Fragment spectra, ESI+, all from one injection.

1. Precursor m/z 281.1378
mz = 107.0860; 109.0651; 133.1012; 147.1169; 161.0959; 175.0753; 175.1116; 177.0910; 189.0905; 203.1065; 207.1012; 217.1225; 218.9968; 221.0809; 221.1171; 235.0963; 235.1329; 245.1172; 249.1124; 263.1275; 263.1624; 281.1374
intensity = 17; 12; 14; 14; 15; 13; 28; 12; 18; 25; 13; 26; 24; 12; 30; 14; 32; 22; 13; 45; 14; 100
ion = C8H11+; C7H9O+; C10H13+; C11H15+; C11H13O+; C11H11O2+; C12H15O+; C11H13O2+; C12H13O2+ (C3H8O3 lost); C13H15O2+ (C2H6O3 lost); C12H15O3+ (C3H6O2 lost); C14H17O2+ (CH2O2 + H2O lost); -; C12H13O4+ (C3H8O lost); C13H17O3+ (C2H4O2 lost); C13H15O4+ (C2H6O lost); C14H19O3+ (CH2O2 lost); C15H17O3+ (2 H2O lost); C14H17O4+ (CH4O lost); C15H19O4+ (H2O lost); -; C15H21O5+ precursor
Assignment: Ion formula C15H21O5+; adduct and structure open. Estimated probability 1.00. RT 5.9 min.

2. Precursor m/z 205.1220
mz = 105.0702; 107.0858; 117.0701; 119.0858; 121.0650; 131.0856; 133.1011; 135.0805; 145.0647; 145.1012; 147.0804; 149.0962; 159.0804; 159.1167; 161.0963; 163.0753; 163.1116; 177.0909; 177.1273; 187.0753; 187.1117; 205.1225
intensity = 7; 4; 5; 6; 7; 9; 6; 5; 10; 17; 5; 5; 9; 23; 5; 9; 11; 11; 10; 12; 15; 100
ion = C8H9+; C8H11+ (C5H6O2 lost); C9H9+ (C4H8O2 lost); C9H11+ (C4H6O2 lost); C8H9O+ (C5H8O lost); C10H11+ (C3H6O2 lost); C10H13+ (C3H4O2 lost); C9H11O+ (C4H6O lost); C10H9O+ (C3H8O lost); C11H13+ (C2H4O2 lost); C10H11O+ (C3H6O lost); C10H13O+ (C3H4O lost); C11H11O+ (C2H6O lost); C12H15+ (CH2O2 lost); C11H13O+ (C2H4O lost); C10H11O2+ (C3H6 lost); C11H15O+ (C2H2O lost); C11H13O2+ (C2H4 lost); C12H17O+ (CO lost); -; C13H15O+ (H2O lost); C13H17O2+ precursor
Assignment: Ion formula C13H17O2+; adduct and structure open. Estimated probability 1.00. RT 5.9 min.

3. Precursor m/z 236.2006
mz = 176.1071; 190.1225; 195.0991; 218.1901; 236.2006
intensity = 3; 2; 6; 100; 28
ion = -; -; -; C15H24N+ (H2O lost); C15H26NO+ precursor
Assignment: C15H26NO+; most likely C15H25NO as [M+H]+. No structure assigned. Estimated probability 0.76. RT 5.9 min.

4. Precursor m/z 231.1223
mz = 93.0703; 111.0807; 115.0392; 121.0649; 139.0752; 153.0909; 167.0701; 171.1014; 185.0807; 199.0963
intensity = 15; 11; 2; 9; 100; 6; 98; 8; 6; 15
ion = C7H9+; C7H11O+; -; C8H9O+; C8H11O2+ (C3H8O3 lost); C9H13O2+ (C2H6O3 lost); C9H11O3+ (C2H8O2 lost); C9H15O3+ (C2H4O2 lost); C9H13O4+ (C2H6O lost); C10H15O4+ (CH4O lost)
Assignment: C11H19O5+; most likely C11H18O5 as [M+H]+. No structure assigned. Estimated probability 0.99. RT 5.9 min.
Ranked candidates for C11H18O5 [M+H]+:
  dimethyl 4-oxononanedioate, COC(=O)CCCCC(=O)CCC(=O)OC 0.18
  not listed 0.82

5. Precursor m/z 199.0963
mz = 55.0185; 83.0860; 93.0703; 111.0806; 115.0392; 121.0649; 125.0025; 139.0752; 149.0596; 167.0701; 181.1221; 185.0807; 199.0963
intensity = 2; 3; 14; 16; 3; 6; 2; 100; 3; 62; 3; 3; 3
ion = -; -; C7H9+; C7H11O+ (C3H4O3 lost); -; C8H9O+ (C2H6O3 lost); -; C8H11O2+ (C2H4O2 lost); -; C9H11O3+ (CH4O lost); -; -; C10H15O4+ precursor
Assignment: Ion formula C10H15O4+; adduct and structure open. Estimated probability 1.00. RT 5.9 min.

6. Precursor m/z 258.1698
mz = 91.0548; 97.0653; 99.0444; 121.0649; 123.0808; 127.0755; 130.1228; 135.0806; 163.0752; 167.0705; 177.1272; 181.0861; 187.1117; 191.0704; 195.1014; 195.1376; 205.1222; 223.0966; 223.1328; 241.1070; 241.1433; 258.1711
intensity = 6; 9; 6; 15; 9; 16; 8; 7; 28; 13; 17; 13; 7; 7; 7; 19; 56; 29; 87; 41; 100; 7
ion = C7H7+; C6H9O+; C5H7O2+; C8H9O+; C8H11O+; C7H11O2+; -; C9H11O+; C10H11O2+ (C3H13NO2 lost); -; C12H17O+ (CH7NO3 lost); C10H13O3+ (C3H11NO lost); C13H15O+ (H9NO3 lost); -; C11H15O3+ (C2H9NO lost); C12H19O2+ (CH5NO2 lost); C13H17O2+ (2 H2O + NH3 lost); -; C13H19O3+ (H2O + NH3 lost); -; C13H21O4+ (NH3 lost); C13H24NO4+ precursor
Assignment: Ion formula C13H24NO4+; adduct and structure open. Estimated probability 1.00. RT 5.9 min.

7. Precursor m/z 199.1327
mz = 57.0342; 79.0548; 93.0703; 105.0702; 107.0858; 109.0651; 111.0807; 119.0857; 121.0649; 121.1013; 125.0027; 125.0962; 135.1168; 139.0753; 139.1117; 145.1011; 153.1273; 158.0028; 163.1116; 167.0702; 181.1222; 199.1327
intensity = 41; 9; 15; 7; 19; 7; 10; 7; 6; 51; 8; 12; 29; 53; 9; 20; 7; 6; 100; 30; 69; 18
ion = C3H5O+; C6H7+; C7H9+; C8H9+ (C3H10O3 lost); C8H11+ (C3H8O3 lost); C7H9O+ (C4H10O2 lost); C7H11O+ (C4H8O2 lost); C9H11+ (C2H8O3 lost); C8H9O+ (C3H10O2 lost); C9H13+ (C2H6O3 lost); -; C8H13O+ (C3H6O2 lost); C10H15+ (CH2O2 + H2O lost); C8H11O2+ (C3H8O lost); C9H15O+ (C2H4O2 lost); C11H13+ (3 H2O lost); C10H17O+ (CH2O2 lost); -; C11H15O+ (2 H2O lost); -; C11H17O2+ (H2O lost); C11H19O3+ precursor
Assignment: Ion formula C11H19O3+; adduct and structure open. Estimated probability 1.00. RT 5.9 min.

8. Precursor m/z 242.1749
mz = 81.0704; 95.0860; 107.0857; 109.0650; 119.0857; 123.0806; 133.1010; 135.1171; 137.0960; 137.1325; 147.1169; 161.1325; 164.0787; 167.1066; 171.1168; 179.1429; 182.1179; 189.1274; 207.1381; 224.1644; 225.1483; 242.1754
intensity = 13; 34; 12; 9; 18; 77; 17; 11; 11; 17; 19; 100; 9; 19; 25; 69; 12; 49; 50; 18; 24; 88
ion = C6H9+; C7H11+; C8H11+; C7H9O+; C9H11+; C8H11O+; C10H13+; C10H15+; C9H13O+; C10H17+; C11H15+ (C2H9NO3 lost); C12H17+ (CH7NO3 lost); -; C10H15O2+ (C3H9NO lost); C13H15+ (H9NO3 lost); C12H19O+ (CH5NO2 lost); C10H16NO2+ (C3H8O lost); C13H17O+ (2 H2O + NH3 lost); C13H19O2+ (H2O + NH3 lost); C13H22NO2+ (H2O lost); C13H21O3+ (NH3 lost); C13H24NO3+ precursor
Assignment: Ion formula C13H24NO3+; adduct and structure open. Estimated probability 0.99. RT 6.0 min.

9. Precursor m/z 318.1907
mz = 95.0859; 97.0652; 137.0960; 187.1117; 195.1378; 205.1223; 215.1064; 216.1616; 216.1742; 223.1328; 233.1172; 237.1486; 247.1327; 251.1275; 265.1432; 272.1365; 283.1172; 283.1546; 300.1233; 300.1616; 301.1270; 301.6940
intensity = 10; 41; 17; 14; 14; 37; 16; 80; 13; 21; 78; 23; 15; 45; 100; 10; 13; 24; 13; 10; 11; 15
ion = C7H11+; C6H9O+; C9H13O+; C13H15O+; C12H19O2+; C13H17O2+; C14H15O2+; -; -; C13H19O3+ (C2H9NO3 lost); C14H17O3+ (CH11NO3 lost); C14H21O3+ (CH7NO3 lost); C15H19O3+ (H9NO3 lost); C14H19O4+ (CH9NO2 lost); C15H21O4+ (2 H2O + NH3 lost); -; -; C15H23O5+ (H2O + NH3 lost); -; -; -; -
Assignment: C15H28NO6+; most likely C15H24O6 as [M+NH4]+. No structure assigned. Estimated probability 0.94. RT 6.0 min.

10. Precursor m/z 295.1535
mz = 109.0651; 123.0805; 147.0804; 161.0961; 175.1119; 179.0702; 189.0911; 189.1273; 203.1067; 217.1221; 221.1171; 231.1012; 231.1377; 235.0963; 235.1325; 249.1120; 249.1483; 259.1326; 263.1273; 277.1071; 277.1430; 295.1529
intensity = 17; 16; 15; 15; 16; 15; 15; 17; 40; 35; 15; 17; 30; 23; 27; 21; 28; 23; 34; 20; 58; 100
ion = C7H9O+; C8H11O+; C10H11O+; C11H13O+; C12H15O+; C10H11O3+; C12H13O2+; C13H17O+; C13H15O2+ (C3H8O3 lost); C14H17O2+ (C2H6O3 lost); C13H17O3+ (C3H6O2 lost); C14H15O3+ (C2H8O2 lost); C15H19O2+ (CH2O2 + H2O lost); C13H15O4+ (C3H8O lost); C14H19O3+ (C2H4O2 lost); C14H17O4+ (C2H6O lost); C15H21O3+ (CH2O2 lost); C16H19O3+ (2 H2O lost); C15H19O4+ (CH4O lost); -; C16H21O4+ (H2O lost); C16H23O5+ precursor
Assignment: C16H23O5+; most likely C16H22O5 as [M+H]+. No structure assigned. Estimated probability 0.84. RT 6.0 min.

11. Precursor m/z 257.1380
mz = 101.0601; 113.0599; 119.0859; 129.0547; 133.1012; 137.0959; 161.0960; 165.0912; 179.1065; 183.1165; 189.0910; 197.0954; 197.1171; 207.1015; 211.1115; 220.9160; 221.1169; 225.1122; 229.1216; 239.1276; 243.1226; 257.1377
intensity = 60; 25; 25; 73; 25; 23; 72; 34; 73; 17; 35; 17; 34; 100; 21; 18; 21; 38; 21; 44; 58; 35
ion = C5H9O2+; C6H9O2+; C9H11+; C6H9O3+; C10H13+; C9H13O+; C11H13O+ (C2H8O4 lost); C10H13O2+ (C3H8O3 lost); C11H15O2+ (C2H6O3 lost); -; C12H13O2+ (CH8O3 lost); -; C11H17O3+ (C2H4O2 lost); C12H15O3+ (CH6O2 lost); -; -; C13H17O3+ (2 H2O lost); C12H17O4+ (CH4O lost); -; C13H19O4+ (H2O lost); C12H19O5+ (CH2 lost); C13H21O5+ precursor
Assignment: C13H21O5+; most likely C13H20O5 as [M+H]+. No structure assigned. Estimated probability 0.83. RT 6.0 min.

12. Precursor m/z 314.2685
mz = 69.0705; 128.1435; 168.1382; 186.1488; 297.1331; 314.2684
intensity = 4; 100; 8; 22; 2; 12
ion = -; C8H18N+; C10H18NO+; C10H20NO2+; -; C18H36NO3+ precursor
Assignment: Ion formula C18H36NO3+; adduct and structure open. Estimated probability 0.99. RT 6.0 min.

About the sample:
Source given for the study: Synechococcus and Environmental
Acquired on: Q-Exactive HF
Preparation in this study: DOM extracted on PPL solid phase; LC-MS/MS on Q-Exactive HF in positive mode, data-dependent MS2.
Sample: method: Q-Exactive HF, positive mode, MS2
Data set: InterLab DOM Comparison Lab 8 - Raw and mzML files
